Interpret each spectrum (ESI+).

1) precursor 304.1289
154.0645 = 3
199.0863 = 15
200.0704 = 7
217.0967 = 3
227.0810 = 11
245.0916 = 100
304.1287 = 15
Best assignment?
The ion is C15H18N3O4+. Eluted at 0.8 min.
Peak assignments: 304.1287 = C15H18N3O4+ precursor; 245.0916 = C13H13N2O3+ loss of C2H5NO; 200.0704 = C12H10NO2+ loss of C3H8N2O2; 199.0863 = C12H11N2O+ loss of C3H7NO3

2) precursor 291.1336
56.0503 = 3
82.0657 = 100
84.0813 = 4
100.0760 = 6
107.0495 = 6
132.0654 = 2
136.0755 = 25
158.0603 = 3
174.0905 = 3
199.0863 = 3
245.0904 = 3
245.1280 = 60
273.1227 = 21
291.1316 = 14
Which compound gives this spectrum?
C15H19N2O4+; most likely C15H18N2O4 as [M+H]+. No structure assigned. Eluted at 0.8 min.
Peak assignments: 291.1316 = C15H19N2O4+ precursor; 136.0755 = C8H10NO+ loss of C7H9NO3; 107.0495 = C7H7O+ loss of C8H12N2O3; 100.0760 = C5H10NO+ loss of C10H9NO3; 82.0657 = C5H8N+

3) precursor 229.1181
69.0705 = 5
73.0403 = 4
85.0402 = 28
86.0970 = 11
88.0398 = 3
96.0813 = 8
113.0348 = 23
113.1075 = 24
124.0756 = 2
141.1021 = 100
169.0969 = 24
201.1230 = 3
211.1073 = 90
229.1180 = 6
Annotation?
C10H17N2O4+; most likely C10H16N2O4 as [M+H]+. No structure assigned. Eluted at 0.8 min.
Chance of each structure for C10H16N2O4 [M+H]+: CC(C)CC1NC(=O)C(CC(=O)O)NC1=O: 17%; 2-(5-butan-2-yl-3,6-dioxopiperazin-2-yl)acetic acid, CCC(C)C1NC(=O)C(CC(=O)O)NC1=O (in silico): 4%; not listed: 79%
Peak assignments: 229.1180 = C10H17N2O4+ precursor; 211.1073 = C10H15N2O3+ loss of H2O; 169.0969 = C8H13N2O2+ loss of C2H4O2; 141.1021 = C7H13N2O+ loss of C3H4O3; 113.1075 = C6H13N2+ loss of C4H4O4; 113.0348 = C4H5N2O2+ loss of C6H12O2; 96.0813 = C6H10N+ loss of C4H7NO4; 86.0970 = C5H12N+ loss of C5H5NO4; 85.0402 = C3H5N2O+ loss of C7H12O3; 69.0705 = C5H9+ loss of C5H8N2O4

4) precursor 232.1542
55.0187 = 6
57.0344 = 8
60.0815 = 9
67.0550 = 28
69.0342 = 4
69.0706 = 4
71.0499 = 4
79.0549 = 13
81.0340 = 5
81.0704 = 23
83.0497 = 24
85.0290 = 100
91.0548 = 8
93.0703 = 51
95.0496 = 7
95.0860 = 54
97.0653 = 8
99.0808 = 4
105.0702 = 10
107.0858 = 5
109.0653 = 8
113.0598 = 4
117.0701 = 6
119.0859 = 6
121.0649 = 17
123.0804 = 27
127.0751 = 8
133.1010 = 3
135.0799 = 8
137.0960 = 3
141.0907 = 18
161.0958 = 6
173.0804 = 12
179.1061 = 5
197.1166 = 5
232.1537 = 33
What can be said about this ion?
Level 3: CAR 4:0 | C11H21NO4 | [M+H]+. The spectrum gives chain length, not branching or attachment site. Eluted at 0.8 min.
Peak assignments: 232.1537 = C11H22NO4+ precursor; 173.0804 = C8H13O4+ loss of C3H9N; 161.0958 = C11H13O+ loss of H9NO3; 141.0907 = C8H13O2+ loss of C3H9NO2; 135.0799 = C9H11O+ loss of C2H11NO3; 127.0751 = C7H11O2+ loss of C4H11NO2; 123.0804 = C8H11O+ loss of C3H11NO3; 121.0649 = C8H9O+ loss of C3H13NO3; 119.0859 = C9H11+ loss of C2H11NO4; 117.0701 = C9H9+ loss of C2H13NO4; 113.0598 = C6H9O2+ loss of C5H13NO2; 109.0653 = C7H9O+ loss of C4H13NO3; 107.0858 = C8H11+ loss of C3H11NO4; 105.0702 = C8H9+ loss of C3H13NO4; 97.0653 = C6H9O+ loss of C5H13NO3; 95.0860 = C7H11+ loss of C4H11NO4; 95.0496 = C6H7O+ loss of C5H15NO3; 93.0703 = C7H9+ loss of C4H13NO4; 91.0548 = C7H7+ loss of C4H15NO4; 85.0290 = C4H5O2+ loss of C7H17NO2; 83.0497 = C5H7O+ loss of C6H15NO3; 81.0704 = C6H9+ loss of C5H13NO4; 81.0340 = C5H5O+ loss of C6H17NO3; 79.0549 = C6H7+ loss of C5H15NO4; 71.0499 = C4H7O+ loss of C7H15NO3; 69.0706 = C5H9+ loss of C6H13NO4; 67.0550 = C5H7+ loss of C6H15NO4; 60.0815 = C3H10N+ loss of C8H12O4; 57.0344 = C3H5O+ loss of C8H17NO3; 55.0187 = C3H3O+ loss of C8H19NO3

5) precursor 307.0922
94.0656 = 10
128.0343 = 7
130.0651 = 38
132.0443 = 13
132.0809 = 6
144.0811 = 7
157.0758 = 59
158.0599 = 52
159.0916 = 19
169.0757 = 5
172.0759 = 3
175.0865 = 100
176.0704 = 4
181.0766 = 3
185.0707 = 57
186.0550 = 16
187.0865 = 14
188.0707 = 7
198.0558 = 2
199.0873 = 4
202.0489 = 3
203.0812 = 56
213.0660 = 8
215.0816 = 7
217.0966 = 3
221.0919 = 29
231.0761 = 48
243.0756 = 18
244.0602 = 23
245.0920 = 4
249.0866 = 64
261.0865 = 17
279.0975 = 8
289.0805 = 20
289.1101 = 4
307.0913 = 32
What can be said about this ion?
C14H15N2O6+; most likely C14H14N2O6 as [M+H]+. No structure assigned. Eluted at 0.8 min.
Peak assignments: 307.0913 = C14H15N2O6+ precursor; 279.0975 = C13H15N2O5+ loss of CO; 249.0866 = C12H13N2O4+ loss of C2H2O2; 244.0602 = C13H10NO4+ loss of CH5NO2; 231.0761 = C12H11N2O3+ loss of C2H4O3; 221.0919 = C11H13N2O3+ loss of C3H2O3; 215.0816 = C12H11N2O2+ loss of C2H4O4; 213.0660 = C12H9N2O2+ loss of C2H6O4; 203.0812 = C11H11N2O2+ loss of C3H4O4; 188.0707 = C11H10NO2+ loss of C3H5NO4; 187.0865 = C11H11N2O+ loss of C3H4O5; 186.0550 = C11H8NO2+ loss of C3H7NO4; 185.0707 = C11H9N2O+ loss of C3H6O5; 175.0865 = C10H11N2O+ loss of C4H4O5; 169.0757 = C11H9N2+ loss of C3H6O6; 159.0916 = C10H11N2+ loss of C4H4O6; 158.0599 = C10H8NO+ loss of C4H7NO5; 157.0758 = C10H9N2+ loss of C4H6O6; 144.0811 = C10H10N+ loss of C4H5NO6; 132.0809 = C9H10N+ loss of C5H5NO6; 132.0443 = C8H6NO+ loss of C6H9NO5; 130.0651 = C9H8N+ loss of C5H7NO6; 128.0343 = C5H6NO3+ loss of C9H9NO3; 94.0656 = C6H8N+

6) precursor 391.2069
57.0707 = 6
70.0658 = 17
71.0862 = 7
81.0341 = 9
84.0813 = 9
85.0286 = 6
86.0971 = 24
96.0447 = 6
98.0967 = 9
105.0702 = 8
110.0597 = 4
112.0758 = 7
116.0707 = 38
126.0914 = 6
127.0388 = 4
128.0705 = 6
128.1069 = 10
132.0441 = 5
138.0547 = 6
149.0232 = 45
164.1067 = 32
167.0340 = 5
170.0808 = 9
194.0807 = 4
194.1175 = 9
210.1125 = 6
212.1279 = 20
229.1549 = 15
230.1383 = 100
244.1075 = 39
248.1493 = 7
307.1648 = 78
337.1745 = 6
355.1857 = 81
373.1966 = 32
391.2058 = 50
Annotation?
C17H31N2O8+; most likely C17H30N2O8 as [M+H]+. No structure assigned. Eluted at 0.9 min.
Chance of each structure for C17H30N2O8 [M+H]+: CC(C)CC(NCC(=O)C(O)C(O)C(O)CO)C(=O)N1CCCC1C(=O)O (in silico): 15%; not listed: 85%
Peak assignments: 391.2058 = C17H31N2O8+ precursor; 373.1966 = C17H29N2O7+ loss of H2O; 355.1857 = C17H27N2O6+ loss of 2 H2O; 307.1648 = C16H23N2O4+ loss of CH8O4; 248.1493 = C11H22NO5+ loss of C6H9NO3; 230.1383 = C11H20NO4+ loss of C6H11NO4; 229.1549 = C11H21N2O3+ loss of C6H10O5; 212.1279 = C11H18NO3+ loss of C6H13NO5; 210.1125 = C11H16NO3+ loss of C6H15NO5; 194.1175 = C11H16NO2+ loss of C6H15NO6; 194.0807 = C10H12NO3+ loss of C7H19NO5; 170.0808 = C8H12NO3+; 167.0340 = C8H7O4+; 164.1067 = C10H14NO+; 149.0232 = C8H5O3+; 138.0547 = C7H8NO2+; 132.0441 = C8H6NO+; 128.1069 = C7H14NO+; 128.0705 = C6H10NO2+; 127.0388 = C6H7O3+; 126.0914 = C7H12NO+; 116.0707 = C5H10NO2+; 112.0758 = C6H10NO+; 105.0702 = C8H9+; 98.0967 = C6H12N+; 96.0447 = C5H6NO+; 86.0971 = C5H12N+; 85.0286 = C4H5O2+; 84.0813 = C5H10N+; 81.0341 = C5H5O+; 71.0862 = C5H11+; 70.0658 = C4H8N+; 57.0707 = C4H9+

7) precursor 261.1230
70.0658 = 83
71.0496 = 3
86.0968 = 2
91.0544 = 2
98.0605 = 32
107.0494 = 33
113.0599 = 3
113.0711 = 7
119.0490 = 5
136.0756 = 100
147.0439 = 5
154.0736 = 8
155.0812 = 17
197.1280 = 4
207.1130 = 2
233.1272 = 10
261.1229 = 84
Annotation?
Neutral formula C14H16N2O3 ([M+H]+); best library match cyclo(tyrosyl-prolyl), SMILES O=C1C(Cc2ccc(O)cc2)N=C(O)C2CCCN12. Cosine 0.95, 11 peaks. Eluted at 0.9 min.
Peak assignments: 261.1229 = C14H17N2O3+ precursor; 155.0812 = C7H11N2O2+ (piece *C1N=C(O)C2CCCN2C1=O); 147.0439 = C9H7O2+ loss of C5H10N2O; 136.0756 = C8H10NO+ tyrosine immonium; 119.0490 = C8H7O+ loss of C6H10N2O2; 113.0711 = C5H9N2O+ loss of C9H8O2; 107.0494 = C7H7O+ hydroxybenzyl; 98.0605 = C5H8NO+ loss of C9H9NO2; 70.0658 = C4H8N+ pyrrolinium (proline/pyrrolidine immonium)

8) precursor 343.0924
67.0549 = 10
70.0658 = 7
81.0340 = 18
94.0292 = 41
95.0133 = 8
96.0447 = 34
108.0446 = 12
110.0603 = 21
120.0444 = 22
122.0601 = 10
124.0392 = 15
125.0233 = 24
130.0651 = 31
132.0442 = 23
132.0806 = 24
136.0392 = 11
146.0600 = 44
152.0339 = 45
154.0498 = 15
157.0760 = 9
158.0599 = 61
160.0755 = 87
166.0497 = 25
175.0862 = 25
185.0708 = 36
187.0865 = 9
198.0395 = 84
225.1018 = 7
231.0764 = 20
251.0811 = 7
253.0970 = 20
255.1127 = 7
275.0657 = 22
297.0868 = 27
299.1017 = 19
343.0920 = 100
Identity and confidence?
C17H15N2O6+; most likely C17H14N2O6 as [M+H]+. No structure assigned. Eluted at 0.9 min.
Peak assignments: 343.0920 = C17H15N2O6+ precursor; 297.0868 = C16H13N2O4+ loss of CH2O2; 255.1127 = C15H15N2O2+ loss of C2O4; 253.0970 = C15H13N2O2+ loss of C2H2O4; 251.0811 = C15H11N2O2+ loss of C2H4O4; 231.0764 = C12H11N2O3+ loss of C5H4O3; 225.1018 = C14H13N2O+ loss of C3H2O5; 198.0395 = C8H8NO5+ loss of C9H7NO; 187.0865 = C11H11N2O+ loss of C6H4O5; 185.0708 = C11H9N2O+ loss of C6H6O5; 175.0862 = C10H11N2O+ loss of C7H4O5; 166.0497 = C8H8NO3+ loss of C9H7NO3; 160.0755 = C10H10NO+ loss of C7H5NO5; 158.0599 = C10H8NO+ loss of C7H7NO5; 157.0760 = C10H9N2+ loss of C7H6O6; 154.0498 = C7H8NO3+ loss of C10H7NO3; 152.0339 = C7H6NO3+ loss of C10H9NO3; 146.0600 = C9H8NO+ loss of C8H7NO5; 136.0392 = C7H6NO2+; 132.0806 = C9H10N+; 132.0442 = C8H6NO+; 130.0651 = C9H8N+; 125.0233 = C6H5O3+; 124.0392 = C6H6NO2+; 122.0601 = C7H8NO+; 120.0444 = C7H6NO+; 110.0603 = C6H8NO+; 108.0446 = C6H6NO+; 96.0447 = C5H6NO+; 95.0133 = C5H3O2+; 94.0292 = C5H4NO+; 81.0340 = C5H5O+; 70.0658 = C4H8N+; 67.0549 = C5H7+

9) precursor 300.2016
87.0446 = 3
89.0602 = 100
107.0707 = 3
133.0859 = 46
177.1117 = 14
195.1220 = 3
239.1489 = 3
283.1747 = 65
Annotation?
[M+NH4]+ of C12H26O7: Hexaethylene glycol, OCCOCCOCCOCCOCCOCCO. Class: Organooxygen compounds. Eluted at 0.9 min.
Chance of each structure for C12H26O7 [M+NH4]+: Hexaethylene glycol, OCCOCCOCCOCCOCCOCCO: 95%; not listed: 5%
Peak assignments: 283.1747 = C12H27O7+ loss of NH3; 133.0859 = C6H13O3+ (piece *CCOCCOCCO); 89.0602 = C4H9O2+ (piece *CCOCCO)

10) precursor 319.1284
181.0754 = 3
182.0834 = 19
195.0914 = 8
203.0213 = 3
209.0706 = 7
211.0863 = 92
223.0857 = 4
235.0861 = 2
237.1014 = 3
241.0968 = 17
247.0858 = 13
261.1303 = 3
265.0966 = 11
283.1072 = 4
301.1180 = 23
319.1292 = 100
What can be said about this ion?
C16H19N2O5+; most likely C16H18N2O5 as [M+H]+. No structure assigned. Eluted at 0.9 min.
Chance of each structure for C16H18N2O5 [M+H]+: 1-(1H-perimidin-2-yl)pentane-1,2,3,4,5-pentol, OCC(O)C(O)C(O)C(O)C1=Nc2cccc3cccc(c23)N1: 16%; 1-(9H-pyrido[3,4-b]indol-1-yl)pentane-1,2,3,4,5-pentol, OCC(O)C(O)C(O)C(O)c1nccc2c1[nH]c1ccccc12 (in silico): 13%; 1-(1H-benzo[f]benzimidazol-2-yl)pentane-1,2,3,4,5-pentol, OCC(O)C(O)C(O)C(O)c1nc2cc3ccccc3cc2[nH]1: 13%; OCc1cc2c([nH]c3ccccc32)c(C(O)C(O)C(O)CO)n1: 6%; not listed: 52%
Peak assignments: 319.1292 = C16H19N2O5+ precursor; 301.1180 = C16H17N2O4+ loss of H2O; 241.0968 = C14H13N2O2+ loss of C2H6O3; 211.0863 = C13H11N2O+ loss of C3H8O4; 209.0706 = C13H9N2O+ loss of C3H10O4; 195.0914 = C13H11N2+ loss of C3H8O5; 182.0834 = C12H10N2+•

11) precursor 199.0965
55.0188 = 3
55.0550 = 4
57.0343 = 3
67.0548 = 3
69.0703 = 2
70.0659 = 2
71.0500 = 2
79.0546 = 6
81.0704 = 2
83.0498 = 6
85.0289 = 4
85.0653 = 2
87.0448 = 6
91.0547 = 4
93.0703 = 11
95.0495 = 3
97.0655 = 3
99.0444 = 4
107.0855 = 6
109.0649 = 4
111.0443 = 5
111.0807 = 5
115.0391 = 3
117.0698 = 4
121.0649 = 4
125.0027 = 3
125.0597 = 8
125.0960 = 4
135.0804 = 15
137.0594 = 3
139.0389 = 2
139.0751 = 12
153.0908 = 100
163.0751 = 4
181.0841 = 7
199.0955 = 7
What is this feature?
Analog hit: FA 9:2 | [M+H]+ | delta +43.9898 | +CO2. Likely C10H14O4, observed as [M+H]+. The link is tentative. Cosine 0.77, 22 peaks. Eluted at 0.9 min.
Peak assignments: 199.0955 = C10H15O4+ precursor; 163.0751 = C10H11O2+ loss of 2 H2O; 153.0908 = C9H13O2+ loss of CH2O2; 139.0751 = C8H11O2+ loss of C2H4O2; 139.0389 = C7H7O3+ loss of C3H8O; 137.0594 = C8H9O2+ loss of C2H6O2; 125.0597 = C7H9O2+ loss of C3H6O2; 115.0391 = C5H7O3+ loss of C5H8O; 111.0807 = C7H11O+ loss of C3H4O3; 111.0443 = C6H7O2+ loss of C4H8O2; 109.0649 = C7H9O+ loss of C3H6O3; 107.0855 = C8H11+ loss of C2H4O4; 99.0444 = C5H7O2+ loss of C5H8O2; 97.0655 = C6H9O+ loss of C4H6O3; 95.0495 = C6H7O+ loss of C4H8O3; 93.0703 = C7H9+ loss of C3H6O4; 91.0547 = C7H7+ loss of C3H8O4; 85.0653 = C5H9O+ loss of C5H6O3; 81.0704 = C6H9+ loss of C4H6O4; 79.0546 = C6H7+ loss of C4H8O4; 71.0500 = C4H7O+ loss of C6H8O3; 69.0703 = C5H9+ loss of C5H6O4; 67.0548 = C5H7+ loss of C5H8O4; 57.0343 = C3H5O+ loss of C7H10O3; 55.0550 = C4H7+ loss of C6H8O4

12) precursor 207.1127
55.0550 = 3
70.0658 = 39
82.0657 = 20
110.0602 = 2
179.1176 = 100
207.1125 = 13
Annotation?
The ion is C11H15N2O2+. Eluted at 0.9 min.
Peak assignments: 207.1125 = C11H15N2O2+ precursor; 179.1176 = C10H15N2O+ loss of CO; 82.0657 = C5H8N+ loss of C6H7NO2; 70.0658 = C4H8N+ loss of C7H7NO2

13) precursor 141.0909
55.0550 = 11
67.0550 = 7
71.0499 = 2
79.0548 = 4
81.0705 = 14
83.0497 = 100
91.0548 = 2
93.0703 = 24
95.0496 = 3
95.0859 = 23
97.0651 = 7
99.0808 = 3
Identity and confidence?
The ion is C8H13O2+. Eluted at 0.9 min.
Peak assignments: 97.0651 = C6H9O+ loss of C2H4O; 95.0859 = C7H11+ loss of CH2O2; 93.0703 = C7H9+ loss of CH4O2; 83.0497 = C5H7O+ loss of C3H6O; 81.0705 = C6H9+ loss of C2H4O2; 79.0548 = C6H7+ loss of C2H6O2; 67.0550 = C5H7+ loss of C3H6O2; 55.0550 = C4H7+ loss of C4H6O2

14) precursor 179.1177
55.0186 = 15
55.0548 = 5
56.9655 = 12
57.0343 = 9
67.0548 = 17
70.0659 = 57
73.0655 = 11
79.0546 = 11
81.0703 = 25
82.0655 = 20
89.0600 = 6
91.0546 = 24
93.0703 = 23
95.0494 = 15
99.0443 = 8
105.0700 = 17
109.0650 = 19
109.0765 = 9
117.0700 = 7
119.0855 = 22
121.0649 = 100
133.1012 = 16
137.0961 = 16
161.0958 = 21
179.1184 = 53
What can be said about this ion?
The ion is C10H15N2O+. Eluted at 0.9 min.
Peak assignments: 179.1184 = C10H15N2O+ precursor; 137.0961 = C9H13O+ loss of CH2N2; 121.0649 = C8H9O+ loss of C2H6N2; 119.0855 = C9H11+ loss of CH4N2O; 117.0700 = C9H9+ loss of CH6N2O; 109.0765 = C6H9N2+ loss of C4H6O; 109.0650 = C7H9O+ loss of C3H6N2; 105.0700 = C8H9+ loss of C2H6N2O; 95.0494 = C6H7O+ loss of C4H8N2; 93.0703 = C7H9+ loss of C3H6N2O; 91.0546 = C7H7+ loss of C3H8N2O; 82.0655 = C5H8N+ loss of C5H7NO; 81.0703 = C6H9+ loss of C4H6N2O; 79.0546 = C6H7+ loss of C4H8N2O; 73.0655 = C4H9O+ loss of C6H6N2; 70.0659 = C4H8N+ loss of C6H7NO; 67.0548 = C5H7+ loss of C5H8N2O; 57.0343 = C3H5O+ loss of C7H10N2; 55.0548 = C4H7+ loss of C6H8N2O; 55.0186 = C3H3O+ loss of C7H12N2

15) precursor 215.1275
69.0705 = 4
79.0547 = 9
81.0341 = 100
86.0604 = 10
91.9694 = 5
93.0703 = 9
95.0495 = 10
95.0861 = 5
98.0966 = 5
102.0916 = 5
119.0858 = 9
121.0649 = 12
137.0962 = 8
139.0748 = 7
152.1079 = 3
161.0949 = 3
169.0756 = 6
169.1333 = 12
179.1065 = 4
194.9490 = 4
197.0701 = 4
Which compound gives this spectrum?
C11H19O4+; most likely C11H18O4 as [M+H]+. No structure assigned. Eluted at 0.9 min.
Peak assignments: 179.1065 = C11H15O2+ loss of 2 H2O; 139.0748 = C8H11O2+ loss of C3H8O2; 137.0962 = C9H13O+ loss of C2H6O3; 121.0649 = C8H9O+ loss of C3H10O3; 119.0858 = C9H11+ loss of C2H8O4; 95.0861 = C7H11+ loss of C4H8O4; 95.0495 = C6H7O+ loss of C5H12O3; 93.0703 = C7H9+ loss of C4H10O4; 81.0341 = C5H5O+ loss of C6H14O3; 79.0547 = C6H7+ loss of C5H12O4

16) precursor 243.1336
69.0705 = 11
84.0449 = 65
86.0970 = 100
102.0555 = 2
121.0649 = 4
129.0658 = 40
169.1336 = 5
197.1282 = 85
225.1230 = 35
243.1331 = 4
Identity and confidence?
C11H19N2O4+; most likely C11H18N2O4 as [M+H]+. No structure assigned. Eluted at 1.0 min.
Chance of each structure for C11H18N2O4 [M+H]+: 3-(5-butan-2-yl-3,6-dioxopiperazin-2-yl)propanoic acid, CCC(C)C1NC(=O)C(CCC(=O)O)NC1=O: 7%; PyroglutamylIsoleucine, CCC(C)C(NC(=O)C1CCC(=O)N1)C(=O)O: 6%; Pyroglutamylleucine, CC(C)CC(NC(=O)C1CCC(=O)N1)C(=O)O: 5%; not listed: 82%
Peak assignments: 243.1331 = C11H19N2O4+ precursor; 225.1230 = C11H17N2O3+ loss of H2O; 197.1282 = C10H17N2O2+ loss of CH2O2; 169.1336 = C9H17N2O+ loss of C2H2O3; 129.0658 = C5H9N2O2+ loss of C6H10O2; 86.0970 = C5H12N+ loss of C6H7NO4; 84.0449 = C4H6NO+ loss of C7H13NO3; 69.0705 = C5H9+ loss of C6H10N2O4

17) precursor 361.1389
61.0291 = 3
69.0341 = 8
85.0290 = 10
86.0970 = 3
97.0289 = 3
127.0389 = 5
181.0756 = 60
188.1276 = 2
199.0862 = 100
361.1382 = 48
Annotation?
The ion is C18H21N2O6+. Eluted at 1.0 min.
Peak assignments: 361.1382 = C18H21N2O6+ precursor; 199.0862 = C12H11N2O+ loss of C6H10O5; 181.0756 = C12H9N2+ loss of C6H12O6; 127.0389 = C6H7O3+; 85.0290 = C4H5O2+; 69.0341 = C4H5O+

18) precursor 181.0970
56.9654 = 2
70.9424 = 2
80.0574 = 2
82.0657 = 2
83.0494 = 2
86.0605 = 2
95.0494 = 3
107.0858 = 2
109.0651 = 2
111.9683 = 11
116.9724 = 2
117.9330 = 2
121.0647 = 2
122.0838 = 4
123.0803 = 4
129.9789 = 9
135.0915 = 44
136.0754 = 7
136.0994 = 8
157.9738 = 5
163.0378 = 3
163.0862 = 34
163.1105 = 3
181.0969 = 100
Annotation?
The ion is C9H13N2O2+. Eluted at 1.1 min.
Peak assignments: 181.0969 = C9H13N2O2+ precursor; 163.0862 = C9H11N2O+ loss of H2O; 136.0994 = C8H12N2+•; 136.0754 = C8H10NO+ loss of CH3NO; 135.0915 = C8H11N2+ loss of CH2O2; 123.0803 = C8H11O+ loss of CH2N2O; 109.0651 = C7H9O+ loss of C2H4N2O; 107.0858 = C8H11+ loss of CH2N2O2; 95.0494 = C6H7O+ loss of C3H6N2O; 86.0605 = C4H8NO+ loss of C5H5NO; 83.0494 = C5H7O+ loss of C4H6N2O

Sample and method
Organism or sample type: Solanum tuberosum
Acquired on: Orbitrap
Extract: methanol with 1% acetic acid
Material: tuber skin (periderm)
